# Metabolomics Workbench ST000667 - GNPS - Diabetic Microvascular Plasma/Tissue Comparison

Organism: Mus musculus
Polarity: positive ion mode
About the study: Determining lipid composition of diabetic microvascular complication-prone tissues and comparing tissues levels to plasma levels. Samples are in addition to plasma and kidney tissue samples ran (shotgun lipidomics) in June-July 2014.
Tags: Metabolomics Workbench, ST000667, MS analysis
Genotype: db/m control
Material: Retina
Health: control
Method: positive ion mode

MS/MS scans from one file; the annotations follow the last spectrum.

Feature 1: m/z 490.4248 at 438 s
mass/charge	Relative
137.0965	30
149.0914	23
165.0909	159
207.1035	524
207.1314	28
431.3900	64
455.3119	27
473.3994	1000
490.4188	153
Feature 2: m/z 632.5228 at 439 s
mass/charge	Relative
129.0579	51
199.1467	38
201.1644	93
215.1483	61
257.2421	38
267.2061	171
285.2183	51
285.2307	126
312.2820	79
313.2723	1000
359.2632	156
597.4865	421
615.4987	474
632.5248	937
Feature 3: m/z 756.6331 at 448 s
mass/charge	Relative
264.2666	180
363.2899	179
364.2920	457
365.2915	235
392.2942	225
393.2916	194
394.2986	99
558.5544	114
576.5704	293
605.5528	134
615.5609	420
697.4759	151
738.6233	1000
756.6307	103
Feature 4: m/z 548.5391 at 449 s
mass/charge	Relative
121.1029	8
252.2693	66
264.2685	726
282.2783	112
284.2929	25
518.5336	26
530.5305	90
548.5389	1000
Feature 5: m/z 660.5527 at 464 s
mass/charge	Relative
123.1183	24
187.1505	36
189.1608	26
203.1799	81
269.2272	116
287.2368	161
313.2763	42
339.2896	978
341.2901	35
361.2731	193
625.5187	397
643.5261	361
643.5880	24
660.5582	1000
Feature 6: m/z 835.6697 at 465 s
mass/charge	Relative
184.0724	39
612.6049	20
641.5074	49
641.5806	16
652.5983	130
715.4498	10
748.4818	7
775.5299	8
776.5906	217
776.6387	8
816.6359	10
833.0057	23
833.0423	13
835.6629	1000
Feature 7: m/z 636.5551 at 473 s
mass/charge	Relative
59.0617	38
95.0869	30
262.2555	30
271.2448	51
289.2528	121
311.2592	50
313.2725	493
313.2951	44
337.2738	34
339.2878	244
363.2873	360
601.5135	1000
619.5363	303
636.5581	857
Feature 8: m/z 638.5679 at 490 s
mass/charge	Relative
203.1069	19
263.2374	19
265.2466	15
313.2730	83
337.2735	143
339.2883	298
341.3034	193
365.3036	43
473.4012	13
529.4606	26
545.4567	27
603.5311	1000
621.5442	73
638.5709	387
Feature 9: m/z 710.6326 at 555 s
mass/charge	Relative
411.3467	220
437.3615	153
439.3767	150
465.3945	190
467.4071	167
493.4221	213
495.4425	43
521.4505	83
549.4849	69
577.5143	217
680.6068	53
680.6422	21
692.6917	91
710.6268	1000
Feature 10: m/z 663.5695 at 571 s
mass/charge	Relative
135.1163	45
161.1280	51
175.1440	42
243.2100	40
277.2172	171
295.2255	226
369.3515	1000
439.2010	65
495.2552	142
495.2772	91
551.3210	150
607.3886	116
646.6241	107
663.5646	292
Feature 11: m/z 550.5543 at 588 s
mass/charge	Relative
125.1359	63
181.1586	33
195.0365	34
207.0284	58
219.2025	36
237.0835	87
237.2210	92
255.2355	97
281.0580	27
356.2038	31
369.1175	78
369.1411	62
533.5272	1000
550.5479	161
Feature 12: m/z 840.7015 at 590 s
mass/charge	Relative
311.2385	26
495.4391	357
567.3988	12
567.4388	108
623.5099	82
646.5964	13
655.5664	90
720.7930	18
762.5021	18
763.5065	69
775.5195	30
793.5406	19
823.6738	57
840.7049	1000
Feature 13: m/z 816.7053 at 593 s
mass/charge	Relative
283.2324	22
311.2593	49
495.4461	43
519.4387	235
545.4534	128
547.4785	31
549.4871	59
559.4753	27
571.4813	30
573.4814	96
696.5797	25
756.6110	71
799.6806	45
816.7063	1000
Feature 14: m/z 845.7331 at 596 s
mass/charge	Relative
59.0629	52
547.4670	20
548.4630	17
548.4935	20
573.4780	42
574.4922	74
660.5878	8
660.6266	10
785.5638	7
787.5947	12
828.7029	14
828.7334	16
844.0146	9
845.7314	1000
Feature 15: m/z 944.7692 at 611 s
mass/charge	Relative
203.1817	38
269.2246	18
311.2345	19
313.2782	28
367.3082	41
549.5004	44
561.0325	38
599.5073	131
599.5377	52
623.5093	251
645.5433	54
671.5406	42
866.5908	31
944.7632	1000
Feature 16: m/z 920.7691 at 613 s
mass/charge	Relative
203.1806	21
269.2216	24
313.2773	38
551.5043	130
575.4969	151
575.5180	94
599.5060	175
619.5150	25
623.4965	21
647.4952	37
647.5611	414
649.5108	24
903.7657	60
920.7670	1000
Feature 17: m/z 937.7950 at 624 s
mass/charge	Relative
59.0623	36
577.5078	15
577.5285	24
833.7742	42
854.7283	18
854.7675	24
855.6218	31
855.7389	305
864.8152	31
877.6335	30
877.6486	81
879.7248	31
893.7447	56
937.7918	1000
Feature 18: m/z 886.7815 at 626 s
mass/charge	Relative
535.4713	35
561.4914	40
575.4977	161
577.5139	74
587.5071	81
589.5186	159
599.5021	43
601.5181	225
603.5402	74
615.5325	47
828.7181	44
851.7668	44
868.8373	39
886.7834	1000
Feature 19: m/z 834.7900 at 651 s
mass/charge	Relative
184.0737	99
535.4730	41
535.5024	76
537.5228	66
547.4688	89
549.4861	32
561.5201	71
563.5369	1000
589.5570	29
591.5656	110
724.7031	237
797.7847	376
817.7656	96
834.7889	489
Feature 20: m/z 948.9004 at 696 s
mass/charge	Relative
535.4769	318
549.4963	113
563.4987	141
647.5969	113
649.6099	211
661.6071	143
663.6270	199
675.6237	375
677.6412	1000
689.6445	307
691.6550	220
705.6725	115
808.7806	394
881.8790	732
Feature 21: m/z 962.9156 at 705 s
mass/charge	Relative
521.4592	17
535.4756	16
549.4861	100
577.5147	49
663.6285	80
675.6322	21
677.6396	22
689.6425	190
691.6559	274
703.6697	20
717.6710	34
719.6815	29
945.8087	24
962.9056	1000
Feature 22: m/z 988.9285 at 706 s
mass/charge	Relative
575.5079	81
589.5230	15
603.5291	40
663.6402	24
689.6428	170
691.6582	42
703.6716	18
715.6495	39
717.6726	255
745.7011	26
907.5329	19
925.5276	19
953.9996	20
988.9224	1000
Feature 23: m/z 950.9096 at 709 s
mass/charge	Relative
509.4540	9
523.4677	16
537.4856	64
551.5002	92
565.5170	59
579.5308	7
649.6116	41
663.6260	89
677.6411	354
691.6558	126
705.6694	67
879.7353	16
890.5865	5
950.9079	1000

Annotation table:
1 (490.4248): Composition C31H56NO3+; not identified further. Likely class: Prenol lipids.
Peak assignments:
  473.3994 = C31H53O3+ loss of NH3
  431.3900 = C29H51O2+ loss of C2H5NO
  165.0909 = C10H13O2+
2 (632.5228): Best ion formula, uncertain: C39H70NO5+.
Peak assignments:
  632.5248 = C39H70NO5+ (precursor)
  615.4987 = C39H67O5+ loss of NH3
  597.4865 = C39H65O4+ loss of H2O + NH3
  313.2723 = C19H37O3+
  201.1644 = C15H21+
3 (756.6331): Ion C44H86NO8+, likely [M+H]+ of C44H85NO8; structure open. Likely class: Sphingolipids.
Peak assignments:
  756.6307 = C44H86NO8+ (precursor)
  738.6233 = C44H84NO7+ loss of H2O
  576.5704 = C38H74NO2+
  392.2942 = C27H38NO+
  365.2915 = C22H39NO3+•
  363.2899 = C23H39O3+
  264.2666 = C18H34N+
4 (548.5391): Composition C36H70NO2+; not identified further. Likely class: Sphingolipids. (p = 1.00).
Peak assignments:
  548.5389 = C36H70NO2+ (precursor)
  530.5305 = C36H68NO+ loss of H2O
  282.2783 = C18H36NO+
  264.2685 = C18H34N+
  252.2693 = C17H34N+
5 (660.5527): Level 3: DG 18:1_20:4 | C41H70O5 | [M+NH4]+.
Peak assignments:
  660.5582 = C41H74NO5+ (precursor)
  643.5261 = C41H71O5+ loss of NH3
  625.5187 = C41H69O4+ loss of H2O + NH3
  361.2731 = C23H37O3+
  339.2896 = C21H39O3+
  287.2368 = C20H31O+
  269.2272 = C20H29+
  203.1799 = C15H23+
6 (835.6697): Lipid SM 42:2;O2 (C47H93N2O6P, [M+Na]+); chains and positions are not fixed.
Peak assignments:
  835.6629 = C47H93N2NaO6P+ (precursor)
  776.5906 = C44H84NNaO6P+ loss of C3H9N
7 (636.5551): Fragments are those of a diacylglycerol. Mass fits DG 36:3, C39H70O5, as [M+NH4]+.
Peak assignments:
  636.5581 = C39H74NO5+ (precursor)
  363.2873 = C23H39O3+
  339.2878 = C21H39O3+
  313.2725 = C19H37O3+
  311.2592 = C19H35O3+
  289.2528 = C20H33O+
8 (638.5679): Fragments are those of a diacylglycerol. Mass fits DG 36:2, C39H72O5, as [M+NH4]+.
Peak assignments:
  638.5709 = C39H76NO5+ (precursor)
  621.5442 = C39H73O5+ loss of NH3
  603.5311 = C39H71O4+ loss of H2O + NH3
  365.3036 = C23H41O3+
  341.3034 = C21H41O3+
  339.2883 = C21H39O3+
  337.2735 = C21H37O3+
  313.2730 = C19H37O3+
9 (710.6326): Ion C43H84NO6+, likely [M+NH4]+ of C43H80O6; structure open. Likely class: Glycerolipids. (p = 0.96).
Peak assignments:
  710.6268 = C43H84NO6+ (precursor)
  549.4849 = C35H65O4+
  495.4425 = C31H59O4+
  493.4221 = C31H57O4+
  467.4071 = C29H55O4+
  465.3945 = C29H53O4+
  439.3767 = C27H51O4+
  437.3615 = C27H49O4+
  411.3467 = C25H47O4+
10 (663.5695): Ion C45H75O3+, likely [M+H]+ of C45H74O3; structure open. Likely class: Steroids and steroid derivatives. (p = 0.91).
Peak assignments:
  663.5646 = C45H75O3+ (precursor)
  369.3515 = C27H45+
  295.2255 = C18H31O3+
  277.2172 = C18H29O2+
  243.2100 = C18H27+
  135.1163 = C10H15+
11 (550.5543): Composition C36H72NO2+; not identified further.
Peak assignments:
  533.5272 = C36H69O2+ loss of NH3
  237.2210 = C16H29O+
12 (840.7015): Composition C53H94NO6+; not identified further. Likely class: Glycerolipids. (p = 0.98).
Peak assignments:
  840.7049 = C53H94NO6+ (precursor)
  655.5664 = C43H75O4+
  623.5099 = C37H69NO6+•
  567.4388 = C37H59O4+
  495.4391 = C31H59O4+
13 (816.7053): Level 3: TG 48:4 | C51H90O6 | [M+NH4]+.
Peak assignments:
  816.7063 = C51H94NO6+ (precursor)
  799.6806 = C51H91O6+ loss of NH3
  549.4871 = C35H65O4+
  545.4534 = C35H61O4+
  519.4387 = C33H59O4+
  311.2593 = C19H35O3+
14 (845.7331): Composition C52H97N2O6+; not identified further. This ion alone may not settle the call. (p = 0.95).
Peak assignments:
  845.7314 = C52H97N2O6+ (precursor)
  828.7334 = C52H96N2O5+•
  828.7029 = C52H94NO6+ loss of NH3
  660.6266 = C43H82NO3+
  660.5878 = C42H78NO4+
  548.4935 = C34H64N2O3+•
  547.4670 = C30H63N2O6+
15 (944.7692): Composition C61H102NO6+; not identified further. Likely class: Glycerolipids. (p = 1.00).
Peak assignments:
  944.7632 = C61H102NO6+ (precursor)
  671.5406 = C46H71O3+
  645.5433 = C41H73O5+
  623.5093 = C37H69NO6+•
  599.5377 = C40H71O3+
  599.5073 = C42H65NO+•
  549.5004 = C39H65O+
  269.2246 = C20H29+
16 (920.7691): Composition C59H102NO6+; not identified further. Likely class: Glycerolipids. (p = 0.96).
Peak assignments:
  920.7670 = C59H102NO6+ (precursor)
  903.7657 = C59H101NO5+•
  647.5611 = C41H75O5+
  575.5180 = C41H67O+
  551.5043 = C35H67O4+
17 (937.7950): Composition C59H105N2O6+; not identified further. This ion alone may not settle the call.
Peak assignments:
  937.7918 = C59H105N2O6+ (precursor)
  893.7447 = C57H99NO6+•
  879.7248 = C56H97NO6+•
  855.7389 = C55H99O6+ loss of C4H6N2
  577.5285 = C36H69N2O3+
  577.5078 = C39H65N2O+
18 (886.7815): Composition C56H104NO6+; not identified further. Likely class: Glycerolipids. (p = 0.99).
Peak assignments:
  886.7834 = C56H104NO6+ (precursor)
  851.7668 = C56H101NO4+•
  828.7181 = C53H96O6+•
  615.5325 = C40H71O4+
  601.5181 = C39H69O4+
  599.5021 = C39H67O4+
  589.5186 = C38H69O4+
  535.4713 = C34H63O4+
19 (834.7900): Best ion formula, uncertain: C53H104NO5+.
Peak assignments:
  834.7889 = C53H104NO5+ (precursor)
  817.7656 = C53H101O5+ loss of NH3
  563.5369 = C37H71O3+
  561.5201 = C37H69O3+
  537.5228 = C35H69O3+
  535.4730 = C34H63O4+
20 (948.9004): Composition C60H118NO6+; not identified further. Likely class: Glycerolipids. (p = 0.95).
Peak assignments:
  705.6725 = C46H89O4+
  691.6550 = C45H87O4+
  689.6445 = C45H85O4+
  677.6412 = C44H85O4+
  675.6237 = C44H83O4+
  663.6270 = C43H83O4+
  649.6099 = C42H81O4+
  647.5969 = C42H79O4+
21 (962.9156): Level 3: C61H116O6 | [M+NH4]+ | TG 58:1 or isomer. Class: triacylglycerol.
Peak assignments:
  962.9056 = C61H120NO6+ (precursor)
  717.6710 = C47H89O4+
  691.6559 = C45H87O4+
  677.6396 = C44H85O4+
  577.5147 = C37H69O4+
  549.4861 = C35H65O4+
22 (988.9285): Level 4: C63H122NO6+.
Peak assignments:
  988.9224 = C63H122NO6+ (precursor)
  717.6726 = C47H89O4+
  715.6495 = C46H85NO4+•
  691.6582 = C45H87O4+
  689.6428 = C45H85O4+
23 (950.9096): Lipid: TG 57:0 (C60H116O6, [M+NH4]+).
Peak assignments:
  950.9079 = C60H120NO6+ (precursor)
  691.6558 = C45H87O4+
  677.6411 = C44H85O4+
  663.6260 = C43H83O4+
  649.6116 = C42H81O4+
  565.5170 = C36H69O4+
  551.5002 = C35H67O4+
  537.4856 = C34H65O4+
